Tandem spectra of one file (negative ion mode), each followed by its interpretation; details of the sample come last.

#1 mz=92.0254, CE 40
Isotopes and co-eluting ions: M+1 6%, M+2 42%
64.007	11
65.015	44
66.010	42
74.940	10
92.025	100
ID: C4H2N3-; most likely C4H3N3 as [M-H]-. No structure assigned. Retention 1.2 min.
Assigned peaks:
- 64.007: C3N2-•
- 65.015: C3HN2- loss of HCN
- 92.025: precursor

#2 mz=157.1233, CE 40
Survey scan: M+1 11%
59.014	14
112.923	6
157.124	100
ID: C9H17O2-; most likely C9H18O2 as [M-H]-. No structure assigned. Retention 0.5 min.
Candidates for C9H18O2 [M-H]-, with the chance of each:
- 3-ethyl-3,4-dimethylpentanoic acid, CCC(C)(CC(=O)O)C(C)C (0.04)
- 3,5,5-trimethyl-hexanoic acid, CC(CC(=O)O)CC(C)(C)C (0.04)
- Heptyl acetate, CCCCCCCOC(C)=O (0.04)
- none of these (0.88)
Assigned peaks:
- 59.014: C2H3O2- loss of C7H14
- 157.124: precursor

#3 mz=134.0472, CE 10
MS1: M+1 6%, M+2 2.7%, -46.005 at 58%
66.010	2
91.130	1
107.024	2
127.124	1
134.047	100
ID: Composition C5H4N5-; not identified further. Retention 0.4 min.

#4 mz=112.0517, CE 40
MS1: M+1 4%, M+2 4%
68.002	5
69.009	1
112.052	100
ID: C4H6N3O-; most likely C4H7N3O as [M-H]-. No structure assigned. Retention 0.3 min.
Candidates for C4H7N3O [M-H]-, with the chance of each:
- 3-cyano-1,1-dimethylurea, CN(C)C(=O)NC#N (0.19)
- Creatinine, CN1CC(=O)NC1=N (0.13)
- none of these (0.68)
Assigned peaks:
- 68.002: C2N2O-•
- 69.009: C2HN2O- loss of C2H5N
- 112.052: precursor

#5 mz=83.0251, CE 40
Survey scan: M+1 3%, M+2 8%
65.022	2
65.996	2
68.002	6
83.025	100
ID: C3H3N2O-; most likely C3H4N2O as [M-H]-. No structure assigned. Retention 0.1 min.
Candidates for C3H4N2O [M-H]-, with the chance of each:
- Cyanoacetamide, N#CCC(N)=O (0.09)
- 1,3-Dihydroimidazol-2-one, O=c1[nH]cc[nH]1 (0.04)
- none of these (0.87)
Assigned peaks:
- 68.002: C2N2O-•
- 83.025: precursor

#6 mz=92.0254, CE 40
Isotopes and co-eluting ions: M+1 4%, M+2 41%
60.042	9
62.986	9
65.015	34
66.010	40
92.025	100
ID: C4H2N3-; most likely C4H3N3 as [M-H]-. No structure assigned. Retention 0.7 min.
Assigned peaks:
- 65.015: C3HN2- loss of HCN
- 92.025: precursor

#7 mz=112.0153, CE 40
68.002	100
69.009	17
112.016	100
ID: C3H2N3O2-; most likely C3H3N3O2 as [M-H]-. No structure assigned. Retention 1.5 min.
Assigned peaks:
- 68.002: C2N2O-•
- 69.009: C2HN2O- loss of HNCO
- 112.016: precursor

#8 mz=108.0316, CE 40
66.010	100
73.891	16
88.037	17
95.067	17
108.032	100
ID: C3H2N5-; most likely C3H3N5 as [M-H]-. No structure assigned. Retention 1.2 min.

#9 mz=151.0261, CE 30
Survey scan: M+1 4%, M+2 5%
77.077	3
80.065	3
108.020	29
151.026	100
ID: C5H3N4O2-; most likely C5H4N4O2 as [M-H]-. No structure assigned. Retention 1.8 min.
Candidates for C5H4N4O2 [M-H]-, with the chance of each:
- Oxypurinol, O=c1nc2[nH][nH]cc-2c(=O)[nH]1 (0.32)
- none of these (0.68)
Assigned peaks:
- 108.020: C4H2N3O- loss of HNCO
- 151.026: precursor

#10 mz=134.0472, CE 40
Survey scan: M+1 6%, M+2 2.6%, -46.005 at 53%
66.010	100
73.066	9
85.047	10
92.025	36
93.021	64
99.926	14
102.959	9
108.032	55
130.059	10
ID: Composition C5H4N5-; not identified further. Retention 0.1 min.
Assigned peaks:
- 92.025: C4H2N3- loss of CH2N2

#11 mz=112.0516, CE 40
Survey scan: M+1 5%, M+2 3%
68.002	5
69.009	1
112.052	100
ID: C4H6N3O-; most likely C4H7N3O as [M-H]-. No structure assigned. Retention 0.8 min.
Candidates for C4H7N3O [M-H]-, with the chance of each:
- 3-cyano-1,1-dimethylurea, CN(C)C(=O)NC#N (0.19)
- Creatinine, CN1CC(=O)NC1=N (0.13)
- none of these (0.68)
Assigned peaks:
- 68.002: C2N2O-•
- 69.009: C2HN2O- loss of C2H5N
- 112.052: precursor

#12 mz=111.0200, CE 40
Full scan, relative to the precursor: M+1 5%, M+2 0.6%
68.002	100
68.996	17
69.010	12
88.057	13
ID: Composition C4H3N2O2-; not identified further. Retention 0.9 min.
Assigned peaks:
- 68.002: C2N2O-•
- 69.010: C2HN2O- loss of C2H2O

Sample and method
Instrument: Thermo Orbitrap Exploris 120
Preparation in this study: 25 mg colon homogenized in 80% methanol, extracted at -20°C, dried, reconstituted; HILIC (Atlantis BEH Z-HILIC) LC-MS on Orbitrap Exploris 120, negative ESI, m/z 70-1050; pooled QC.
Sample metadata: run type: pooled QC; method: QC scan range m/z 70-160; material: Colon; chromatography: HILIC; Atlantis Premier BEH Z-HILIC Column (2.1 × 100 mm, 1.7 μm)
Data set: Untargeted metabolomics of the colon tissues from TIGARf/f mice and TIGARf/fVil1-Cre mice
Repository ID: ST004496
